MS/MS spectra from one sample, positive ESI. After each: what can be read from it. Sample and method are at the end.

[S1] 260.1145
69.0708 26 = C5H9+; 86.0972 28 = C5H12N+; 100.0399 33 = C4H6NO2+; 101.0239 14 = C4H5O3+; 128.0345 41 = C5H6NO3+; 146.0450 7 = C5H8NO4+; 168.1020 54 = C9H14NO2+ (loss of C2H4O4); 172.0786 6; 196.0969 100 = C10H14NO3+ (loss of CH2O2 + H2O); 214.1075 56 = C10H16NO4+ (loss of CH2O2); 242.1032 5 = C11H16NO5+ (loss of H2O)
Likely formula C11H17NO6 ([M+H]+, ion C11H18NO6+). Class: Carboxylic acids and derivatives. Retention time: 1279 s.
Chance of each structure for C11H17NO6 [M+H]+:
  CCC(C)C(NC(=O)C(=O)CCC(=O)O)C(=O)O (in silico) 19%
  something else 81%

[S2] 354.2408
70.0661 99 = C4H8N+; 84.0816 14 = C5H10N+; 86.0972 37 = C5H12N+; 98.0971 16 = C6H12N+; 167.1544 100 = C10H19N2+; 191.0347 4 = C10H7O4+; 195.1495 59 = C11H19N2O+; 201.1232 12 = C9H17N2O3+; 223.1443 51 = C12H19N2O2+; 257.1856 28 = C13H25N2O3+ (loss of C5H7NO); 354.2395 14 = C18H32N3O4+ (precursor)
Likely formula C18H31N3O4 ([M+H]+, ion C18H32N3O4+). Class: Carboxylic acids and derivatives. Retention time: 1279 s.

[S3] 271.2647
55.0554 12; 57.0710 48 = C4H9+; 69.0708 22 = C5H9+; 70.0662 5; 71.0865 28 = C5H11+; 73.0658 7 = C4H9O+; 81.0708 6 = C6H9+; 83.0864 18 = C6H11+; 85.1019 14 = C6H13+; 86.0972 5; 89.0605 6; 95.0861 7 = C7H11+; 97.0656 6 = C6H9O+; 97.1020 14 = C7H13+; 103.0760 41 = C5H11O2+; 107.0862 6 = C8H11+; 111.0811 5 = C7H11O+; 111.1175 4 = C8H15+; 116.0711 32; 117.0914 22 = C6H13O2+; 121.1015 6 = C9H13+; 125.0963 5 = C8H13O+; 128.1073 6; 131.1071 7 = C7H15O2+; 135.1170 7 = C10H15+; 139.1120 4 = C9H15O+; 140.0708 39; 271.2632 100 = C17H35O2+ (precursor)
Likely formula C17H34O2 ([M+H]+, ion C17H35O2+). Class: Fatty Acyls. Retention time: 1280 s.

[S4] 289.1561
146.0966 13 = C10H12N+; 164.1072 34 = C10H14NO+; 174.0916 11 = C11H12NO+; 191.0339 5; 198.1002 8; 243.1493 26 = C15H19N2O+ (loss of CH2O2); 271.1442 100 = C16H19N2O2+ (loss of H2O); 289.1550 15 = C16H21N2O3+ (precursor)
Likely formula C16H20N2O3 ([M+H]+, ion C16H21N2O3+). Class: Carboxylic acids and derivatives. Retention time: 1280 s.
Chance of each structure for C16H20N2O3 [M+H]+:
  O=C1C(Cc2ccccc2)N(CCO)C(=O)C2CCCN12 (in silico) 17%
  something else 83%

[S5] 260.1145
69.0709 24 = C5H9+; 86.0972 27 = C5H12N+; 100.0400 36 = C4H6NO2+; 101.0240 17 = C4H5O3+; 128.0345 42 = C5H6NO3+; 146.0450 8 = C5H8NO4+; 168.1021 54 = C9H14NO2+ (loss of C2H4O4); 172.0790 7; 196.0970 100 = C10H14NO3+ (loss of CH2O2 + H2O); 214.1074 49 = C10H16NO4+ (loss of CH2O2); 242.1026 6 = C11H16NO5+ (loss of H2O)
Likely formula C11H17NO6 ([M+H]+, ion C11H18NO6+). Class: Carboxylic acids and derivatives. Retention time: 1281 s.
Chance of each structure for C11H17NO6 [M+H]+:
  CCC(C)C(NC(=O)C(=O)CCC(=O)O)C(=O)O (in silico) 19%
  something else 81%

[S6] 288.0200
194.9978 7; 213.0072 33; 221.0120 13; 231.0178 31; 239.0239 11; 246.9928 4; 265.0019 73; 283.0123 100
Unassigned. Retention time: 1281 s.

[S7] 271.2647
55.0553 11 = C4H7+; 57.0710 50 = C4H9+; 69.0709 20 = C5H9+; 70.0663 4; 71.0502 4 = C4H7O+; 71.0865 30 = C5H11+; 73.0657 5 = C4H9O+; 81.0708 8 = C6H9+; 83.0864 17 = C6H11+; 85.1020 16 = C6H13+; 89.0606 6; 93.0706 4 = C7H9+; 95.0862 8 = C7H11+; 97.0656 6 = C6H9O+; 97.1019 13 = C7H13+; 103.0760 36 = C5H11O2+; 109.1017 5 = C8H13+; 111.0810 4 = C7H11O+; 116.0711 20; 117.0915 19 = C6H13O2+; 121.1017 5 = C9H13+; 131.1069 5 = C7H15O2+; 135.1169 6 = C10H15+; 139.1123 4 = C9H15O+; 140.0708 26; 149.1329 4 = C11H17+; 253.0975 4; 271.2633 100 = C17H35O2+ (precursor)
Likely formula C17H34O2 ([M+H]+, ion C17H35O2+). Class: Fatty Acyls. Retention time: 1282 s.
Chance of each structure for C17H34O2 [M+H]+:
  Methyl hexadecanoate, CCCCCCCCCCCCCCCC(=O)OC 38%
  something else 62%

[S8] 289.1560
146.0966 10 = C10H12N+; 164.1071 32 = C10H14NO+; 174.0916 13 = C11H12NO+; 191.0340 6; 198.1003 8; 243.1492 25 = C15H19N2O+ (loss of CH2O2); 271.1441 100 = C16H19N2O2+ (loss of H2O); 289.1544 14 = C16H21N2O3+ (precursor)
Likely formula C16H20N2O3 ([M+H]+, ion C16H21N2O3+). Class: Carboxylic acids and derivatives. Retention time: 1282 s.
Chance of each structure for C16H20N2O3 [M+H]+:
  O=C1C(Cc2ccccc2)N(CCO)C(=O)C2CCCN12 (in silico) 17%
  something else 83%

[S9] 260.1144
69.0709 27 = C5H9+; 86.0973 27 = C5H12N+; 100.0400 41 = C4H6NO2+; 101.0239 16 = C4H5O3+; 128.0346 44 = C5H6NO3+; 146.0450 7 = C5H8NO4+; 168.1021 51 = C9H14NO2+ (loss of C2H4O4); 172.0798 5; 196.0970 100 = C10H14NO3+ (loss of CH2O2 + H2O); 214.1075 50 = C10H16NO4+ (loss of CH2O2); 242.1036 7 = C11H16NO5+ (loss of H2O)
Likely formula C11H17NO6 ([M+H]+, ion C11H18NO6+). Retention time: 1282 s.
Chance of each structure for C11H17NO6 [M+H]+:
  CCC(C)C(NC(=O)C(=O)CCC(=O)O)C(=O)O (in silico) 19%
  something else 81%

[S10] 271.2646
55.0553 11 = C4H7+; 57.0710 51 = C4H9+; 69.0708 20 = C5H9+; 71.0865 31 = C5H11+; 73.0657 6 = C4H9O+; 81.0706 7 = C6H9+; 83.0863 20 = C6H11+; 85.1019 14 = C6H13+; 89.0604 6; 95.0860 7 = C7H11+; 97.0656 7 = C6H9O+; 97.1019 14 = C7H13+; 103.0760 33 = C5H11O2+; 107.0862 3 = C8H11+; 109.1014 4 = C8H13+; 111.0811 3 = C7H11O+; 111.1172 3 = C8H15+; 116.0711 14; 117.0915 23 = C6H13O2+; 121.1015 5 = C9H13+; 125.0967 4 = C8H13O+; 131.1071 6 = C7H15O2+; 135.1174 5 = C10H15+; 139.1117 5 = C9H15O+; 140.0708 20; 149.1327 5 = C11H17+; 158.1183 5; 271.2632 100 = C17H35O2+ (precursor)
Likely formula C17H34O2 ([M+H]+, ion C17H35O2+). Retention time: 1283 s.
Chance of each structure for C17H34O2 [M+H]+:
  Methyl hexadecanoate, CCCCCCCCCCCCCCCC(=O)OC 38%
  something else 62%

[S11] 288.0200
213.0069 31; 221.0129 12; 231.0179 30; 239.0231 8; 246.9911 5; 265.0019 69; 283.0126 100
Unassigned. Retention time: 1284 s.

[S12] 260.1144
69.0708 27 = C5H9+; 86.0972 29 = C5H12N+; 100.0400 38 = C4H6NO2+; 101.0240 15 = C4H5O3+; 128.0345 41 = C5H6NO3+; 146.0445 8 = C5H8NO4+; 168.1020 52 = C9H14NO2+ (loss of C2H4O4); 196.0969 100 = C10H14NO3+ (loss of CH2O2 + H2O); 214.1074 56 = C10H16NO4+ (loss of CH2O2); 242.1022 6 = C11H16NO5+ (loss of H2O)
Likely formula C11H17NO6 ([M+H]+, ion C11H18NO6+). Class: Carboxylic acids and derivatives. Retention time: 1284 s.
Chance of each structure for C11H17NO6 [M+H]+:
  CCC(C)C(NC(=O)C(=O)CCC(=O)O)C(=O)O (in silico) 19%
  something else 81%

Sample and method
Source: Streptomyces coelicolor
MS platform: Diones UltiMate 3000
Preparation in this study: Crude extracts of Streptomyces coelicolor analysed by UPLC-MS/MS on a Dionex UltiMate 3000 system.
Dataset: Streptomyces data August 2019
Repository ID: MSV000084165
